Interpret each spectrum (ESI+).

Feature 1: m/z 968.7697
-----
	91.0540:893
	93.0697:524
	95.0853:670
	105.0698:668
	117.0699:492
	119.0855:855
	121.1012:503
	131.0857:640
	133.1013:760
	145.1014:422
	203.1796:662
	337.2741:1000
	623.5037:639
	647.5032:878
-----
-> [M+NH4]+ of TG 60:12, C63H98O6 (rule-based lipid annotation). Eluted at 1566 s.
Peak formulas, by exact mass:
- m/z 647.5032 C43H67O4+
- m/z 623.5037 C41H67O4+
- m/z 337.2741 C21H37O3+
- m/z 203.1796 C15H23+
- m/z 145.1014 C11H13+
- m/z 133.1013 C10H13+
- m/z 131.0857 C10H11+
- m/z 121.1012 C9H13+
- m/z 119.0855 C9H11+
- m/z 117.0699 C9H9+
- m/z 105.0698 C8H9+
- m/z 95.0853 C7H11+
- m/z 93.0697 C7H9+
- m/z 91.0540 C7H7+

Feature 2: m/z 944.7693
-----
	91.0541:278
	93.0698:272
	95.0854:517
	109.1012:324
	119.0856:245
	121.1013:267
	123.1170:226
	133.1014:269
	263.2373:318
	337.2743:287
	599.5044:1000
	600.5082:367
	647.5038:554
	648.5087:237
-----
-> Lipid: TG 58:10 (C61H98O6, [M+NH4]+). Eluted at 1575 s.
Peak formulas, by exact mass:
- m/z 647.5038 C43H67O4+
- m/z 599.5044 C39H67O4+
- m/z 337.2743 C21H37O3+
- m/z 263.2373 C18H31O+
- m/z 133.1014 C10H13+
- m/z 123.1170 C9H15+
- m/z 121.1013 C9H13+
- m/z 119.0856 C9H11+
- m/z 109.1012 C8H13+
- m/z 95.0854 C7H11+
- m/z 93.0698 C7H9+
- m/z 91.0541 C7H7+

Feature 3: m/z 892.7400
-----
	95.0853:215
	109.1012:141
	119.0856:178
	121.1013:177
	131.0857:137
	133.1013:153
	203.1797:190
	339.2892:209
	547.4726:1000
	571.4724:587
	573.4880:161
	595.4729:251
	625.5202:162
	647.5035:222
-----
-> [M+NH4]+ of TG 54:8, C57H94O6 (rule-based lipid annotation). Only the total of carbons and double bonds is known. Eluted at 1577 s.
Peak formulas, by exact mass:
- m/z 647.5035 C43H67O4+
- m/z 625.5202 C41H69O4+
- m/z 595.4729 C39H63O4+
- m/z 573.4880 C37H65O4+
- m/z 571.4724 C37H63O4+
- m/z 547.4726 C35H63O4+
- m/z 339.2892 C21H39O3+
- m/z 203.1797 C15H23+
- m/z 133.1013 C10H13+
- m/z 131.0857 C10H11+
- m/z 121.1013 C9H13+
- m/z 119.0856 C9H11+
- m/z 109.1012 C8H13+
- m/z 95.0853 C7H11+

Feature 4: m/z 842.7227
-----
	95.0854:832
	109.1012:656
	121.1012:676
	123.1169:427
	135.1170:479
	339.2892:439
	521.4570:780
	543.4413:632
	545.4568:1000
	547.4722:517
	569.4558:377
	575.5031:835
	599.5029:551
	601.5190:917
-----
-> triacylglycerol; TG 50:5; C53H92O6; [M+NH4]+. Eluted at 1581 s.
Peak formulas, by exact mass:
- m/z 601.5190 C39H69O4+
- m/z 599.5029 C39H67O4+
- m/z 575.5031 C37H67O4+
- m/z 569.4558 C37H61O4+
- m/z 547.4722 C35H63O4+
- m/z 545.4568 C35H61O4+
- m/z 543.4413 C35H59O4+
- m/z 521.4570 C33H61O4+
- m/z 339.2892 C21H39O3+
- m/z 135.1170 C10H15+
- m/z 123.1169 C9H15+
- m/z 121.1012 C9H13+
- m/z 109.1012 C8H13+
- m/z 95.0854 C7H11+

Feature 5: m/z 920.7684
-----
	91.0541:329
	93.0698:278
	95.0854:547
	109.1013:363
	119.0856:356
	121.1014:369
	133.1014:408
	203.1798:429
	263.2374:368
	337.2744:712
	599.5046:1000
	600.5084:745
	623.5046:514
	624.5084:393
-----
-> Level 3: TG 56:8 | C59H98O6 | [M+NH4]+. Eluted at 1586 s.
Peak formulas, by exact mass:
- m/z 623.5046 C41H67O4+
- m/z 599.5046 C39H67O4+
- m/z 337.2744 C21H37O3+
- m/z 263.2374 C18H31O+
- m/z 203.1798 C15H23+
- m/z 133.1014 C10H13+
- m/z 121.1014 C9H13+
- m/z 119.0856 C9H11+
- m/z 109.1013 C8H13+
- m/z 95.0854 C7H11+
- m/z 93.0698 C7H9+
- m/z 91.0541 C7H7+

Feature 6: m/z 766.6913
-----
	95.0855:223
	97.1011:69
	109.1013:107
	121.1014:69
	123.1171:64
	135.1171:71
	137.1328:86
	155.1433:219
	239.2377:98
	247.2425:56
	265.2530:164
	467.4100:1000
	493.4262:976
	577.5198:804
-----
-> [M+NH4]+ of TG 44:1, C47H88O6 (rule-based lipid annotation). Eluted at 1587 s.
Peak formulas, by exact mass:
- m/z 577.5198 C37H69O4+ (C10H23NO2 lost)
- m/z 493.4262 C31H57O4+
- m/z 467.4100 C29H55O4+
- m/z 265.2530 C18H33O+
- m/z 247.2425 C18H31+
- m/z 239.2377 C16H31O+
- m/z 155.1433 C10H19O+
- m/z 137.1328 C10H17+
- m/z 135.1171 C10H15+
- m/z 123.1171 C9H15+
- m/z 121.1014 C9H13+
- m/z 109.1013 C8H13+
- m/z 97.1011 C7H13+
- m/z 95.0855 C7H11+

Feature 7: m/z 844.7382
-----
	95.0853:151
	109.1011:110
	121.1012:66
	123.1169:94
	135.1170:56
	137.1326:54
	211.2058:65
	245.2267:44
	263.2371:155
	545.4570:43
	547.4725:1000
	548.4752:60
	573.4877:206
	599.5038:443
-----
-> Lipid: TG 50:4 (C53H94O6, [M+NH4]+). Eluted at 1593 s.
Peak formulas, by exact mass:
- m/z 599.5038 C39H67O4+
- m/z 573.4877 C37H65O4+
- m/z 547.4725 C35H63O4+
- m/z 545.4570 C35H61O4+
- m/z 263.2371 C18H31O+
- m/z 245.2267 C18H29+
- m/z 211.2058 C14H27O+
- m/z 137.1326 C10H17+
- m/z 135.1170 C10H15+
- m/z 123.1169 C9H15+
- m/z 121.1012 C9H13+
- m/z 109.1011 C8H13+
- m/z 95.0853 C7H11+

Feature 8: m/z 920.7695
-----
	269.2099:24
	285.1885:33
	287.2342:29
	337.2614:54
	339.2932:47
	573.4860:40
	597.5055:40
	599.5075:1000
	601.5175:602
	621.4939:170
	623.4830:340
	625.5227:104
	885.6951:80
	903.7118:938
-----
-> Ion formula C59H102NO6+; adduct and structure open. Confidence 0.91. Eluted at 1596 s.
Peak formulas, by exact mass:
- m/z 601.5175 C39H69O4+
- m/z 599.5075 C42H65NO+•
- m/z 573.4860 C37H65O4+

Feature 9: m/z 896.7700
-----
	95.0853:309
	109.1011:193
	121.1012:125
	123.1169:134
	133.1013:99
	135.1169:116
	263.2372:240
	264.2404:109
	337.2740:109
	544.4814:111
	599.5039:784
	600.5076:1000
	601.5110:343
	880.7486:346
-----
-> [M+NH4]+ of TG 54:6, C57H98O6 (rule-based lipid annotation). Eluted at 1596 s.
Peak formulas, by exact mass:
- m/z 880.7486 C57H100O6+•
- m/z 599.5039 C39H67O4+
- m/z 337.2740 C21H37O3+
- m/z 263.2372 C18H31O+
- m/z 135.1169 C10H15+
- m/z 133.1013 C10H13+
- m/z 123.1169 C9H15+
- m/z 121.1012 C9H13+
- m/z 109.1011 C8H13+
- m/z 95.0853 C7H11+

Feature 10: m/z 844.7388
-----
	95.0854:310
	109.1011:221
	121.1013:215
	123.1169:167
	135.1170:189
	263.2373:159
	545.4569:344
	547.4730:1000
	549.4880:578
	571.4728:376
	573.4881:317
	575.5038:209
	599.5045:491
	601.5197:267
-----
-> Lipid: TG 50:4 (C53H94O6, [M+NH4]+). Eluted at 1602 s.
Peak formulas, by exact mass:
- m/z 601.5197 C39H69O4+
- m/z 599.5045 C39H67O4+
- m/z 575.5038 C37H67O4+
- m/z 573.4881 C37H65O4+
- m/z 571.4728 C37H63O4+
- m/z 549.4880 C35H65O4+
- m/z 547.4730 C35H63O4+
- m/z 545.4569 C35H61O4+
- m/z 263.2373 C18H31O+
- m/z 135.1170 C10H15+
- m/z 123.1169 C9H15+
- m/z 121.1013 C9H13+
- m/z 109.1011 C8H13+
- m/z 95.0854 C7H11+

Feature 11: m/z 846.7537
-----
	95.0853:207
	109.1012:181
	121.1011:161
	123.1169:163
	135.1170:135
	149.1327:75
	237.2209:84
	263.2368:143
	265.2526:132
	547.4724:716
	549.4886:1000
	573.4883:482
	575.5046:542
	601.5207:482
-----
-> [M+NH4]+ of TG 50:3, C53H96O6 (rule-based lipid annotation). Eluted at 1619 s.
Peak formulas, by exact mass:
- m/z 601.5207 C39H69O4+
- m/z 575.5046 C37H67O4+
- m/z 573.4883 C37H65O4+
- m/z 549.4886 C35H65O4+
- m/z 547.4724 C35H63O4+
- m/z 265.2526 C18H33O+
- m/z 263.2368 C18H31O+
- m/z 237.2209 C16H29O+
- m/z 149.1327 C11H17+
- m/z 135.1170 C10H15+
- m/z 123.1169 C9H15+
- m/z 121.1011 C9H13+
- m/z 109.1012 C8H13+
- m/z 95.0853 C7H11+

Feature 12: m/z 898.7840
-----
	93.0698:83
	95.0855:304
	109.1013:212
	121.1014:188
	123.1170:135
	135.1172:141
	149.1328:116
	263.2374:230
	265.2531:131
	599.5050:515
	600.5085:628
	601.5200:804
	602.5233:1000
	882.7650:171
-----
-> triacylglycerol; TG 54:5; C57H100O6; [M+NH4]+. Eluted at 1624 s.
Peak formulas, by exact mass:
- m/z 882.7650 C57H102O6+•
- m/z 601.5200 C39H69O4+
- m/z 599.5050 C39H67O4+
- m/z 265.2531 C18H33O+
- m/z 263.2374 C18H31O+
- m/z 149.1328 C11H17+
- m/z 135.1172 C10H15+
- m/z 123.1170 C9H15+
- m/z 121.1014 C9H13+
- m/z 109.1013 C8H13+
- m/z 95.0855 C7H11+
- m/z 93.0698 C7H9+

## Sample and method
Organism: Homo sapiens
MS platform: LTQ Velos ETD
Method: LC-MS/MS lipidomics positive mode
Material: blood plasma
Clinical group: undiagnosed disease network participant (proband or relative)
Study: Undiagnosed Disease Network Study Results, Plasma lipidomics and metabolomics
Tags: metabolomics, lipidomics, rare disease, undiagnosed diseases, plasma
